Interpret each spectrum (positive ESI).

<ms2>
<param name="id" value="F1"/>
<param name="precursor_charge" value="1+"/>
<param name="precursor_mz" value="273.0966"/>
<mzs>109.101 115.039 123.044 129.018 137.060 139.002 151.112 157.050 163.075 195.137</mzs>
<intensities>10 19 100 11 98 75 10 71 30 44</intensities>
<ion>"C8H13+" "C5H7O3+" "C7H7O2+" "C5H5O4+" "C8H9O2+" "" "C10H15O+" "C7H9O4+" "C10H11O2+" ""</ion>
</ms2>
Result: The ion is C12H17O7+. (p = 0.99). tR 10.3 min.
Structure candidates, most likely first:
C=CCOC(=O)CC(O)(CC(=O)OCC=C)C(=O)O as [M+H]+: 18%
CCOC(=O)CC(O)(CC(=O)OC(C)=O)C(=O)OCC as [M+H-H2O]+: 4%
something else: 78%

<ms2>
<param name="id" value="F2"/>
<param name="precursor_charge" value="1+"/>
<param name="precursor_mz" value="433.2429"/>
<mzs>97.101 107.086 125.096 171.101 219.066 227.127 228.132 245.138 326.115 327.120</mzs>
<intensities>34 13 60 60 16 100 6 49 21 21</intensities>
<ion>"C7H13+" "C8H11+" "C8H13O+" "C9H15O3+" "C12H11O4+" "C12H19O4+" "" "C12H21O5+" "" ""</ion>
</ms2>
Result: Best ion formula, uncertain: C21H37O9+. tR 10.1 min.

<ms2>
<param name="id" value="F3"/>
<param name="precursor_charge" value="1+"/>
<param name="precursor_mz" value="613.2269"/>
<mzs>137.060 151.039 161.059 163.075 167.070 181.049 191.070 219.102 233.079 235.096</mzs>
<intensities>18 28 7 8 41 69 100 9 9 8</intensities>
<ion>"C8H9O2+" "C8H7O3+" "C10H9O2+" "C10H11O2+" "C9H11O3+" "C9H9O4+" "C11H11O3+" "C13H15O3+" "C13H13O4+" "C13H15O4+"</ion>
</ms2>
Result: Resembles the [M+H]+ spectrum of HDPP-syringaresinol (COc1cc(C(=O)C(CO)Oc2c(OC)cc(C3OCC4C(c5cc(OC)c(O)c(OC)c5)OCC34)cc2OC)cc(OC)c1O, m/z 643.2385); the precursor differs by -CH2O. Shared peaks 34, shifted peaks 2. Formula C32H36O12, [M+H]+. The formula is firmer than the structure. tR 10.0 min.

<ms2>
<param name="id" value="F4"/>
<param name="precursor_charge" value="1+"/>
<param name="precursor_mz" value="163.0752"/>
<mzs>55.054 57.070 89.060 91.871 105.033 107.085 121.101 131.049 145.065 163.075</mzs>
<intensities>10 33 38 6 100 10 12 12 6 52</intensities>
<ion>"C4H7+" "" "" "" "C7H5O+ loss of C3H6O" "C8H11+ loss of C2O2" "" "C9H7O+ loss of CH4O" "C10H9O+ loss of H2O" "C10H11O2+ (precursor)"</ion>
</ms2>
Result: The ion is C10H11O2+. (p = 1.00). tR 10.8 min.

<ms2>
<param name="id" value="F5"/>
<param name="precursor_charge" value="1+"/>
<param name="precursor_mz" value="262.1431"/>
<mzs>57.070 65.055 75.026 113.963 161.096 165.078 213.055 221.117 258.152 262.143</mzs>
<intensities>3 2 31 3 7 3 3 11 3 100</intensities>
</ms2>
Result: Unknown. tR 11.1 min.

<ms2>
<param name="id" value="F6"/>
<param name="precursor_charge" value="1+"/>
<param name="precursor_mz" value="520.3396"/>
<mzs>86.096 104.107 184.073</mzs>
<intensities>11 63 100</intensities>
<ion>"C5H12N+" "C5H14NO+" "C5H15NO4P+"</ion>
</ms2>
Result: lysophosphatidylcholine; LPC 18:2; C26H50NO7P; [M+H]+. tR 10.8 min.

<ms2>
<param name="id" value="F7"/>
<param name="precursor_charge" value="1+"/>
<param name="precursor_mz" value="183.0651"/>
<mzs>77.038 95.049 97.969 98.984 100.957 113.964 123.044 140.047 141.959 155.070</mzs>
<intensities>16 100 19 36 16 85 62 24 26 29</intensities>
<ion>"C6H5+" "C6H7O+ loss of C3H4O3" "" "" "" "" "C7H7O2+ loss of C2H4O2" "C7H8O3+•" "" "C8H11O3+ loss of CO"</ion>
</ms2>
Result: C9H11O4+; most likely C9H10O4 as [M+H]+. No structure assigned. (p = 0.98). tR 10.1 min.
Structure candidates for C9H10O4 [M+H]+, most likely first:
Syringaldehyde, COc1cc(C=O)cc(OC)c1O: 32%
something else: 68%

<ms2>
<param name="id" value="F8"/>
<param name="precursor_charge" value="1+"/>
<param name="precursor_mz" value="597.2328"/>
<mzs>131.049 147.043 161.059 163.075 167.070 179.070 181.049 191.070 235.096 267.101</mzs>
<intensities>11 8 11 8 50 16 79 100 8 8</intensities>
<ion>"C9H7O+" "" "C10H9O2+" "C10H11O2+" "C9H11O3+" "C10H11O3+" "C9H9O4+" "C11H11O3+" "C13H15O4+" "C17H15O3+"</ion>
</ms2>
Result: Level 3: related to the [M+H]+ ion of HDPP-syringaresinol, COc1cc(C(=O)C(CO)Oc2c(OC)cc(C3OCC4C(c5cc(OC)c(O)c(OC)c5)OCC34)cc2OC)cc(OC)c1O, with -CH2O2 (-46.0055 Da). 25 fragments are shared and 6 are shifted. So [M+H]+ of C32H36O11. The link is tentative. tR 9.9 min.

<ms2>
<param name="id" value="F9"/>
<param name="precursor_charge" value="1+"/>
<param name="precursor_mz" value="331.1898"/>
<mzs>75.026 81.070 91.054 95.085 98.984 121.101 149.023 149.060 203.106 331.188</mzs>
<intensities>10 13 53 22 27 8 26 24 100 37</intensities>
<ion>"" "C6H9+" "C7H7+" "C7H11+" "" "C9H13+" "C8H5O3+" "C9H9O2+" "C13H15O2+" "C20H27O4+ (precursor)"</ion>
</ms2>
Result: The ion is C20H27O4+. (p = 0.99). tR 10.2 min.

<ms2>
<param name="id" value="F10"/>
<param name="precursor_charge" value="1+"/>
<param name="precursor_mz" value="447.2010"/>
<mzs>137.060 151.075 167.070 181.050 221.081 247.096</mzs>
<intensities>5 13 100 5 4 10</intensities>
<ion>"C8H9O2+" "C9H11O2+" "C9H11O3+" "C9H9O4+" "C12H13O4+" "C14H15O4+"</ion>
</ms2>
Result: Best ion formula, uncertain: C24H31O8+. (p = 0.73). tR 9.9 min.
Structure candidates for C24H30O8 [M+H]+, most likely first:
COc1cc(C2OCC3(C)C(c4cc(OC)c(O)c(OC)c4)OCC23C)cc(OC)c1O: 20%
something else: 80%

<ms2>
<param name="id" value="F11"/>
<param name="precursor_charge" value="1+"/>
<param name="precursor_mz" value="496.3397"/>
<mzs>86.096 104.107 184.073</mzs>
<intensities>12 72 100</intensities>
<ion>"C5H12N+" "C5H14NO+" "C5H15NO4P+"</ion>
</ms2>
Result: Level 3: LPC 16:0 | C24H50NO7P | [M+H]+. Branching and the place of the chain on the backbone are not determined. tR 11.1 min.

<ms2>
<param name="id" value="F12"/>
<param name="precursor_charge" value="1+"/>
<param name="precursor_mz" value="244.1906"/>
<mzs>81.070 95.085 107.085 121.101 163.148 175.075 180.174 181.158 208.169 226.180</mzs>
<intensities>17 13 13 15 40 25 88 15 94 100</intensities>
<ion>"C6H9+" "C7H11+" "C8H11+" "C9H13+" "C12H19+ loss of CH7NO3" "" "C12H22N+ loss of CH2O2 + H2O" "C12H21O+ loss of CH5NO2" "C13H22NO+ loss of 2 H2O" "C13H24NO2+ loss of H2O"</ion>
</ms2>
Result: C13H26NO3+; most likely C13H25NO3 as [M+H]+. No structure assigned. Class: Fatty Acyls. (p = 0.96). tR 10.0 min.
Structure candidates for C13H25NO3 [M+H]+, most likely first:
13-amino-13-oxotridecanoic acid, NC(=O)CCCCCCCCCCCC(=O)O (in silico): 21%
something else: 79%

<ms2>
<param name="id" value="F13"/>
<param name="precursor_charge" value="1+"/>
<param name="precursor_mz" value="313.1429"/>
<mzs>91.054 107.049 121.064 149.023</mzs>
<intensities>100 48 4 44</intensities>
<ion>"C7H7+" "C7H7O+" "C8H9O+" "C8H5O3+"</ion>
</ms2>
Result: C19H21O4+; most likely C19H20O4 as [M+H]+. No structure assigned. (p = 0.99). tR 11.0 min.

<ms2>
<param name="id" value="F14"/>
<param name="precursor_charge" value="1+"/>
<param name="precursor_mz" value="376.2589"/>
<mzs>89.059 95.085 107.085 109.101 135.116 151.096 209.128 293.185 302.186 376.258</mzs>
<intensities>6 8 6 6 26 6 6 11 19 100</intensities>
<ion>"" "C7H11+" "C8H11+" "C8H13+" "C10H15+" "" "C11H17N2O2+" "C16H25N2O3+ loss of C5H9N" "C17H24N3O2+ loss of C4H10O" "C21H34N3O3+ (precursor)"</ion>
</ms2>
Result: The ion is C21H34N3O3+. (p = 0.99). tR 10.4 min.

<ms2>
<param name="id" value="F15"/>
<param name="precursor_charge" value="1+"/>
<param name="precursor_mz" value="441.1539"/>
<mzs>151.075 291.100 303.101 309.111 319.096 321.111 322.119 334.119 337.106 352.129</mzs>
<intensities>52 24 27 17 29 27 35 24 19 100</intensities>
<ion>"C9H11O2+" "C19H15O3+" "C20H15O3+" "C19H17O4+" "C20H15O4+" "C20H17O4+" "C20H18O4+•" "C21H18O4+•" "C20H17O5+" "C21H20O5+•"</ion>
</ms2>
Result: Ion C24H25O8+; neutral C24H24O8, RDBE 13; structure open. tR 10.1 min.

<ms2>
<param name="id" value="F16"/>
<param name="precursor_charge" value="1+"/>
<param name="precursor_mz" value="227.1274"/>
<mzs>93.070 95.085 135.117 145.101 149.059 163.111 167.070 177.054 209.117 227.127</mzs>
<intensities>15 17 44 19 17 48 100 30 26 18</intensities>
<ion>"C7H9+" "C7H11+" "C10H15+ loss of C2H4O4" "C11H13+ loss of CH6O4" "C9H9O2+ loss of C3H10O2" "C11H15O+ loss of CH2O2 + H2O" "C9H11O3+ loss of C3H8O" "" "C12H17O3+ loss of H2O" "C12H19O4+ (precursor)"</ion>
</ms2>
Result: C12H19O4+; most likely C12H18O4 as [M+H]+. No structure assigned. (p = 0.82). tR 9.9 min.

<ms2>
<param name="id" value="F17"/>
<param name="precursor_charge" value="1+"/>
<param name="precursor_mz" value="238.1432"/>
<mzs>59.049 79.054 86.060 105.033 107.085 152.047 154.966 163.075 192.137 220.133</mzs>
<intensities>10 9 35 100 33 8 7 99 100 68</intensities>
<ion>"C3H7O+" "C6H7+" "C4H8NO+" "C7H5O+" "C8H11+" "" "" "C10H11O2+ loss of C3H9NO" "C12H18NO+ loss of CH2O2" "C13H18NO2+ loss of H2O"</ion>
</ms2>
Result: C13H20NO3+; most likely C13H19NO3 as [M+H]+. No structure assigned. (p = 0.74). tR 10.0 min.

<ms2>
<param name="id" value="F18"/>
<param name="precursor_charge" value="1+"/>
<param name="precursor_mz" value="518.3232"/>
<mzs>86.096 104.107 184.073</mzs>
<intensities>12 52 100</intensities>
<ion>"C5H12N+" "C5H14NO+" "C5H15NO4P+"</ion>
</ms2>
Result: [M+H]+ of LPC 18:3, C26H48NO7P (rule-based lipid annotation). tR 10.5 min.

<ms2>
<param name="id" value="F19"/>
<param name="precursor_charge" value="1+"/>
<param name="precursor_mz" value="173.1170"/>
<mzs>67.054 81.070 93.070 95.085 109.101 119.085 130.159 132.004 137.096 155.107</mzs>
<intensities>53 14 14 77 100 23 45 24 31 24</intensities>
<ion>"C5H7+" "C6H9+ loss of C3H8O3" "C7H9+ loss of C2H8O3" "C7H11+ loss of C2H6O3" "C8H13+ loss of CH2O2 + H2O" "C9H11+ loss of 3 H2O" "" "" "C9H13O+ loss of 2 H2O" "C9H15O2+ loss of H2O"</ion>
</ms2>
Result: C9H17O3+; most likely C9H16O3 as [M+H]+. No structure assigned. (p = 0.96). tR 9.9 min.

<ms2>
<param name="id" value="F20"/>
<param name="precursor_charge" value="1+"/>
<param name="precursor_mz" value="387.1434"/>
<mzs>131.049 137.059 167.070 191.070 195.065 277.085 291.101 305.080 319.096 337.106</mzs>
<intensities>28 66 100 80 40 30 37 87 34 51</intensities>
<ion>"C9H7O+" "C8H9O2+" "C9H11O3+" "C11H11O3+" "C10H11O4+" "C18H13O3+" "C19H15O3+ loss of C2H8O4" "C19H13O4+ loss of C2H10O3" "C20H15O4+ loss of CH8O3" "C20H17O5+ loss of CH6O2"</ion>
</ms2>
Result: The ion is C21H23O7+. (p = 1.00). tR 9.9 min.

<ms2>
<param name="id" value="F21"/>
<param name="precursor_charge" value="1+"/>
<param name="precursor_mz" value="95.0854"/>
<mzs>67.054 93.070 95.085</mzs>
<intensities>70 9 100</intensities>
<ion>"C5H7+ loss of C2H4" "" "C7H11+ (precursor)"</ion>
</ms2>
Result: The ion is C7H11+. (p = 0.90). tR 9.9 min.

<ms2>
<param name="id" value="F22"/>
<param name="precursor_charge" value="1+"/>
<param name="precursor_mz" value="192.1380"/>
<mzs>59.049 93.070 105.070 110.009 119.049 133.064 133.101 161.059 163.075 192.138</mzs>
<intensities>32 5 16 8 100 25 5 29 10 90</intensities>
<ion>"C3H7O+" "C7H9+ loss of C5H9NO" "C8H9+ loss of C4H9NO" "" "C8H7O+ loss of C4H11N" "C9H9O+ loss of C3H9N" "C10H13+ loss of C2H5NO" "" "" "C12H18NO+ (precursor)"</ion>
</ms2>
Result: The ion is C12H18NO+. (p = 1.00). tR 10.1 min.

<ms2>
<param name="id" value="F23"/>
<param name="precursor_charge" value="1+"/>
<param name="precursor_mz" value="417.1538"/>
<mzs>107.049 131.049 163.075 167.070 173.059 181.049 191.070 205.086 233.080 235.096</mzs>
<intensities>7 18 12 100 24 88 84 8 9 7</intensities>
<ion>"C7H7O+" "C9H7O+" "C10H11O2+" "C9H11O3+" "C11H9O2+" "C9H9O4+" "C11H11O3+" "C12H13O3+" "C13H13O4+" "C13H15O4+"</ion>
</ms2>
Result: The ion is C22H25O8+. Class: Furanoid lignans. (p = 1.00). tR 9.9 min.

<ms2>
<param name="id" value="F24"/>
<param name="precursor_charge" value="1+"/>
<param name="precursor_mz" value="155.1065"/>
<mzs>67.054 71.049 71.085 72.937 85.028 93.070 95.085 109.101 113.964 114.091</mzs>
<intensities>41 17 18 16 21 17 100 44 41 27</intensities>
<ion>"C5H7+ loss of C4H8O2" "C4H7O+ loss of C5H8O" "C5H11+ loss of C4H4O2" "" "C4H5O2+ loss of C5H10" "C7H9+ loss of C2H6O2" "C7H11+ loss of C2H4O2" "C8H13+ loss of CH2O2" "" ""</ion>
</ms2>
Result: The ion is C9H15O2+. (p = 1.00). tR 9.9 min.
Structure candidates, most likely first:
5-pentyl-3H-furan-2-one, CCCCCC1=CCC(=O)O1 as [M+H]+: 8%
4-oxononanoic acid, CCCCCC(=O)CCC(=O)O as [M+H-H2O]+: 6%
something else: 86%

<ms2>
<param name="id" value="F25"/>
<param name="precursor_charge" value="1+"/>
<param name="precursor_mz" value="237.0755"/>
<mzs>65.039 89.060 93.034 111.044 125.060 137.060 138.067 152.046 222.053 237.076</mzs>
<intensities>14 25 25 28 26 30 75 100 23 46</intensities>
<ion>"C5H5+" "C4H9O2+" "C6H5O+" "C6H7O2+" "C7H9O2+" "C8H9O2+" "C8H10O2+•" "C8H8O3+•" "C11H10O5+•" "C12H13O5+ (precursor)"</ion>
</ms2>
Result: The ion is C12H13O5+. (p = 0.98). tR 9.9 min.

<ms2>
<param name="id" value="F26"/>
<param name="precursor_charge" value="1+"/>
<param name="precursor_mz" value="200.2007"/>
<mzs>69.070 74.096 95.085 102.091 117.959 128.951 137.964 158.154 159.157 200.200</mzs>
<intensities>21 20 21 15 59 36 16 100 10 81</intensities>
<ion>"C5H9+" "C4H12N+" "C7H11+" "C5H12NO+ loss of C7H14" "" "" "" "C9H20NO+ loss of C3H6" "" "C12H26NO+ (precursor)"</ion>
</ms2>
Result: C12H26NO+; most likely C12H25NO as [M+H]+. No structure assigned. (p = 0.95). tR 10.5 min.

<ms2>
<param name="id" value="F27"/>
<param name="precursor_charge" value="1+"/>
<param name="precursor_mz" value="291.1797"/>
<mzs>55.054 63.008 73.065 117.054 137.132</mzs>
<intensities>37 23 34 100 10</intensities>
<ion>"C4H7+" "CH3O3+" "C4H9O+" "C5H9O3+" "C10H17+"</ion>
</ms2>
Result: C14H27O6+; most likely C14H26O6 as [M+H]+. No structure assigned. (p = 0.95). tR 10.9 min.
Structure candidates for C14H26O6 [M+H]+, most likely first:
CC(OC(=O)OC(C)(C)C)C(C)OC(=O)OC(C)(C)C: 8%
CC(C)COC(=O)OC(C)C(C)OC(=O)OCC(C)C: 4%
butan-2-yl 3-butan-2-yloxycarbonyloxybutan-2-yl carbonate, CCC(C)OC(=O)OC(C)C(C)OC(=O)OC(C)CC: 4%
something else: 84%

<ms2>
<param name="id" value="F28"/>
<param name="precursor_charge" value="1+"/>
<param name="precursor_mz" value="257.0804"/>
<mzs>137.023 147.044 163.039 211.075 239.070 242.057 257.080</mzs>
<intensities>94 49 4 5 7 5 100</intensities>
<ion>"C7H5O3+" "C9H7O2+" "C9H7O3+ loss of C6H6O" "C14H11O2+ loss of CH2O2" "C15H11O3+ loss of H2O" "" "C15H13O4+ (precursor)"</ion>
</ms2>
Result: Level 2: isoliquiritigenin | C15H12O4 | [M+H]+ | O=C(C=Cc1ccc(O)cc1)c1ccc(O)cc1O The isomer Liquiritigenin (O=C1CC(c2ccc(O)cc2)Oc2cc(O)ccc21) fits about as well. tR 9.9 min.

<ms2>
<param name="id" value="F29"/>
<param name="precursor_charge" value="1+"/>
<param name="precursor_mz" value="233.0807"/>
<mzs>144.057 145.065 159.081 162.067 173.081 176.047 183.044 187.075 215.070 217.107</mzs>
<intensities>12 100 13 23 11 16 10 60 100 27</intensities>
<ion>"C10H8O+•" "C10H9O+ loss of C3H4O3" "C11H11O+ loss of C2H2O3" "C10H10O2+•" "" "C10H8O3+•" "C12H7O2+ loss of CH6O2" "C12H11O2+ loss of CH2O2" "C13H11O3+ loss of H2O" ""</ion>
</ms2>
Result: C13H13O4+; most likely C13H12O4 as [M+H]+. No structure assigned. (p = 0.92). tR 10.0 min.

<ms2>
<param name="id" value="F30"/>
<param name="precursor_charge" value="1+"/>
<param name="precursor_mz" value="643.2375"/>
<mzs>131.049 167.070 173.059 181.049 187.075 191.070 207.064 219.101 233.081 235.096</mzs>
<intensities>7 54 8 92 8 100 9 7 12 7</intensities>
<ion>"C9H7O+" "C9H11O3+" "C11H9O2+" "C9H9O4+ (*C(=O)c1cc(OC)c(O)c(OC)c1)" "C12H11O2+" "C11H11O3+" "C11H11O4+" "C13H15O3+" "C13H13O4+" "C13H15O4+"</ion>
</ms2>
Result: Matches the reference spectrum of HDPP-syringaresinol. Formula C33H38O13, ion [M+H]+, structure COc1cc(C(=O)C(CO)Oc2c(OC)cc(C3OCC4C(c5cc(OC)c(O)c(OC)c5)OCC34)cc2OC)cc(OC)c1O. tR 9.9 min.

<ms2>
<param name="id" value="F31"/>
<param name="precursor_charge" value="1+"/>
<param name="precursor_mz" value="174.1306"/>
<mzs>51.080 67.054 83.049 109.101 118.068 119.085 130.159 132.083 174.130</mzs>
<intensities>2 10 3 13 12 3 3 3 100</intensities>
<ion>"" "C5H7+" "" "C8H13+ loss of CH7NS" "C5H12NS+ loss of C4H8" "" "C8H20N+ loss of CS" "C6H14NS+ loss of C3H6" "C9H20NS+ (precursor)"</ion>
</ms2>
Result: The ion is C9H20NS+. (p = 0.97). tR 10.7 min.

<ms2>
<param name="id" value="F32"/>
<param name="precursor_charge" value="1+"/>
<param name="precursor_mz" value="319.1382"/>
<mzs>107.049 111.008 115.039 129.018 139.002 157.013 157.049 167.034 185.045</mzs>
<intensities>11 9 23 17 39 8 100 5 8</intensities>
<ion>"" "" "C5H7O3+" "C5H5O4+" "" "C6H5O5+" "C7H9O4+" "C8H7O4+" "C8H9O5+"</ion>
</ms2>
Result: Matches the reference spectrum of Acetyltriethyl citrate. Formula C14H22O8, ion [M+H]+, structure CCOC(=O)CC(CC(=O)OCC)(OC(C)=O)C(=O)OCC. tR 10.3 min.

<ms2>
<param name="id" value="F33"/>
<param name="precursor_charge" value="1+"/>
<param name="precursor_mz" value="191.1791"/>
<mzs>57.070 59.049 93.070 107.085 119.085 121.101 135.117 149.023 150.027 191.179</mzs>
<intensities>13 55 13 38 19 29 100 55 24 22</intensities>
<ion>"C4H9+" "" "C7H9+ loss of C7H14" "C8H11+ loss of C6H12" "C9H11+ loss of C5H12" "C9H13+ loss of C5H10" "C10H15+ loss of C4H8" "" "" "C14H23+ (precursor)"</ion>
</ms2>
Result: The ion is C14H23+. Possibly formed in the source. (p = 0.95). tR 10.4 min.

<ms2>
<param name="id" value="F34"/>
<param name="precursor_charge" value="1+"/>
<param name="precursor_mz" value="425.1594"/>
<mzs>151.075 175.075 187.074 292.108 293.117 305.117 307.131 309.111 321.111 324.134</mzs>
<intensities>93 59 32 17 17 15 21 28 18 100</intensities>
<ion>"C9H11O2+" "C11H11O2+" "C12H11O2+" "C19H16O3+•" "C19H17O3+" "C20H17O3+" "C20H19O3+" "C19H17O4+" "C20H17O4+" "C20H20O4+•"</ion>
</ms2>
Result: Best ion formula, uncertain: C24H25O7+. (p = 0.63). tR 10.0 min.

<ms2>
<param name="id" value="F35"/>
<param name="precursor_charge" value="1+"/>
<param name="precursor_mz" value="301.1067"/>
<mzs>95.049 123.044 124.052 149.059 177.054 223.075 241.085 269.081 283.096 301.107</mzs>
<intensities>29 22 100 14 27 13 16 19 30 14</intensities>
<ion>"C6H7O+" "C7H7O2+" "C7H8O2+•" "C9H9O2+" "C10H9O3+" "C15H11O2+ loss of C2H6O3" "C15H13O3+ loss of C2H4O2" "C16H13O4+ loss of CH4O" "C17H15O4+ loss of H2O" "C17H17O5+ (precursor)"</ion>
</ms2>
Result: C17H17O5+; most likely C17H16O5 as [M+H]+. No structure assigned. (p = 0.86). tR 9.9 min.
Structure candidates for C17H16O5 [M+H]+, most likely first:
COc1cc(C=C(C=O)Oc2ccccc2OC)ccc1O: 42%
2,3-bis(4-hydroxy-3-methoxyphenyl)prop-2-enal, COc1cc(C=C(C=O)c2ccc(O)c(OC)c2)ccc1O: 3%
something else: 55%

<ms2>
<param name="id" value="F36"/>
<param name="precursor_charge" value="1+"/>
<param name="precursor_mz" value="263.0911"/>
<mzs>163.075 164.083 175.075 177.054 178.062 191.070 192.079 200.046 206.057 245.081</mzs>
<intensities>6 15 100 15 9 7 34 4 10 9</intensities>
<ion>"C10H11O2+" "C10H12O2+•" "C11H11O2+ loss of C3H4O3" "C10H9O3+ loss of C4H6O2" "" "C11H11O3+ loss of C3H4O2" "C11H12O3+•" "" "" "C14H13O4+ loss of H2O"</ion>
</ms2>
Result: C14H15O5+; most likely C14H14O5 as [M+H]+. No structure assigned. (p = 0.97). tR 10.0 min.
Structure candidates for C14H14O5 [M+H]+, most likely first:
6,8-dimethoxy-3-(2-oxopropyl)isochromen-1-one, COc1cc(OC)c2c(=O)oc(CC(C)=O)cc2c1: 36%
1-acetyl-1-hydroxy-6,8-dimethoxynaphthalen-2-one, COc1cc2c(c(OC)c1)C(O)(C(C)=O)C(=O)C=C2: 6%
something else: 58%

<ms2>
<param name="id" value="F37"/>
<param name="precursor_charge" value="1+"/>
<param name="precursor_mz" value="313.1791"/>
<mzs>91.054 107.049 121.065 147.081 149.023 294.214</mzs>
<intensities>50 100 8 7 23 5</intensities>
<ion>"C7H7+" "C7H7O+" "C8H9O+" "C10H11O+" "C8H5O3+" ""</ion>
</ms2>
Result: Best ion formula, uncertain: C20H25O3+. (p = 0.85). tR 10.8 min.

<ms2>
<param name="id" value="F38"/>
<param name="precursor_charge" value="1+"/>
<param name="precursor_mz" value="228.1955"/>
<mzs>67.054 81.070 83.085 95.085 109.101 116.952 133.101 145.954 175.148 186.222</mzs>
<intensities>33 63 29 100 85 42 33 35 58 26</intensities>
<ion>"C5H7+" "C6H9+" "C6H11+" "C7H11+" "C8H13+" "" "C10H13+ loss of C3H13NO2" "" "C13H19+ loss of 2 H2O + NH3" ""</ion>
</ms2>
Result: Level 4: C13H26NO2+. tR 10.3 min.

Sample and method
The study covers: Bacteria, Fungi
Mass spectrometer: Q Exactive Plus
Method: reverse phase LC-MS/MS, Q Exactive Plus
Extract: 50% methanol soak
Material: wood shavings extract
Data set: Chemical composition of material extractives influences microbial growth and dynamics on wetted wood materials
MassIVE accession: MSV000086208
